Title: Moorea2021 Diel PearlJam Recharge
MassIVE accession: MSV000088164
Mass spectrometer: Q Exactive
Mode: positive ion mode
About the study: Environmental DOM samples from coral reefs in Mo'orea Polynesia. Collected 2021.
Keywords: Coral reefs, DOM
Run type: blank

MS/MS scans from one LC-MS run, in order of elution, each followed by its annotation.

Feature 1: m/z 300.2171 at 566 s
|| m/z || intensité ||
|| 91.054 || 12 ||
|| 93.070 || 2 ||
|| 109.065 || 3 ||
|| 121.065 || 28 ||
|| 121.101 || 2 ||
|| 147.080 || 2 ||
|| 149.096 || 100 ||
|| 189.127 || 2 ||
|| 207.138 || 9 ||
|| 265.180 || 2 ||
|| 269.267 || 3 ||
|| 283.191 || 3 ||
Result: Ion formula C16H30NO4+; adduct and structure open. Confidence 0.99.
Peaks:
207.138: C13H19O2+ (loss of C3H11NO2)
149.096: C10H13O+
121.065: C8H9O+
91.054: C7H7+

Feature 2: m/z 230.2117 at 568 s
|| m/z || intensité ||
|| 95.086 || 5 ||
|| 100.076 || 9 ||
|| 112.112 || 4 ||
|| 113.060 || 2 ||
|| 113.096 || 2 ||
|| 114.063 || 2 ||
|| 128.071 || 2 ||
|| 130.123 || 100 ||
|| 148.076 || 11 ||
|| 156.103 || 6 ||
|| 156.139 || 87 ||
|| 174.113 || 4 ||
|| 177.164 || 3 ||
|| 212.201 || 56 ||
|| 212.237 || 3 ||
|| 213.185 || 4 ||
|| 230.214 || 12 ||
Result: Ion formula C13H28NO2+; adduct and structure open. Confidence 0.99.
Peaks:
230.214: C13H28NO2+ precursor
213.185: C13H25O2+ (loss of NH3)
212.201: C13H26NO+ (loss of H2O)
156.139: C9H18NO+ (loss of C4H10O)
130.123: C7H16NO+
112.112: C7H14N+
100.076: C5H10NO+
95.086: C7H11+

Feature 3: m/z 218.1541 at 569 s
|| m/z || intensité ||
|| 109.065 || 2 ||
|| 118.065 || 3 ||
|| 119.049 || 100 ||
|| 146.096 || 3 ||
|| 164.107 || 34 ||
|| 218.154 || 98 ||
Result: Ion C14H20NO+, likely [M+H]+ of C14H19NO; structure open. Class: Benzene and substituted derivatives. Confidence 0.98.
Peaks:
218.154: C14H20NO+ precursor
164.107: C10H14NO+ (loss of C4H6)
119.049: C8H7O+ (loss of C6H13N)

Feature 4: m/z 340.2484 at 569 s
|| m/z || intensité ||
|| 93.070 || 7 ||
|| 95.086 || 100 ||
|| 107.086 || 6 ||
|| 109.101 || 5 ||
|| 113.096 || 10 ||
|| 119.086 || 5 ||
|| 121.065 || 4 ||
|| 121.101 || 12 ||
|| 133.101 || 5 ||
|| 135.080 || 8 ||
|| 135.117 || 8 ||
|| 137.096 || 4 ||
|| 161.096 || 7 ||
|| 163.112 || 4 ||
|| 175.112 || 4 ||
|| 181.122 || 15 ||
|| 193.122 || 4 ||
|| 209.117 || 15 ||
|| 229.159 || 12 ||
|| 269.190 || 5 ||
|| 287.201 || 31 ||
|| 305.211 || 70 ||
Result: Ion formula C19H34NO4+; adduct and structure open. Confidence 1.00.
Peaks:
305.211: C19H29O3+ (loss of H2O + NH3)
287.201: C19H27O2+ (loss of 2 H2O + NH3)
269.190: C19H25O+ (loss of H9NO3)
229.159: C16H21O+
209.117: C12H17O3+
193.122: C12H17O2+
181.122: C11H17O2+
161.096: C11H13O+
135.117: C10H15+
135.080: C9H11O+
133.101: C10H13+
121.101: C9H13+
119.086: C9H11+
113.096: C7H13O+
109.101: C8H13+
107.086: C8H11+
95.086: C7H11+
93.070: C7H9+

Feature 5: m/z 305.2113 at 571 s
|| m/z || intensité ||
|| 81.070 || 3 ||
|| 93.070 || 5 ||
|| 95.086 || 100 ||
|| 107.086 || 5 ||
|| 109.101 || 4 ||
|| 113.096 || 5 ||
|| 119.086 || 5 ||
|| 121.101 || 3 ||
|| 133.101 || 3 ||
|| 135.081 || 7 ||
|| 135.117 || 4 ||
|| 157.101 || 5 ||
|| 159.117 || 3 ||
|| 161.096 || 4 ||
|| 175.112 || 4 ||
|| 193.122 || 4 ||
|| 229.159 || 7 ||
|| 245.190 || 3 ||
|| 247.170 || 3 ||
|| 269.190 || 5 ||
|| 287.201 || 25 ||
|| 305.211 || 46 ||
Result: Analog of Isopetasol (CC(C)=C1CC2(C)C(=CC1=O)CCC(O)C2C); mass difference +70.0419, +C4H6O. Formula C19H28O3, [M+H]+. The formula is firmer than the structure. Possibly an in-source product of 4.
Peaks:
305.211: C19H29O3+ precursor
287.201: C19H27O2+ (loss of H2O)
269.190: C19H25O+ (loss of 2 H2O)
245.190: C17H25O+ (loss of C2H4O2)
229.159: C16H21O+ (loss of C3H8O2)
193.122: C12H17O2+
175.112: C12H15O+
161.096: C11H13O+
159.117: C12H15+
157.101: C12H13+
135.117: C10H15+
135.081: C9H11O+
133.101: C10H13+
121.101: C9H13+
119.086: C9H11+
113.096: C7H13O+
109.101: C8H13+
107.086: C8H11+
95.086: C7H11+
93.070: C7H9+
81.070: C6H9+
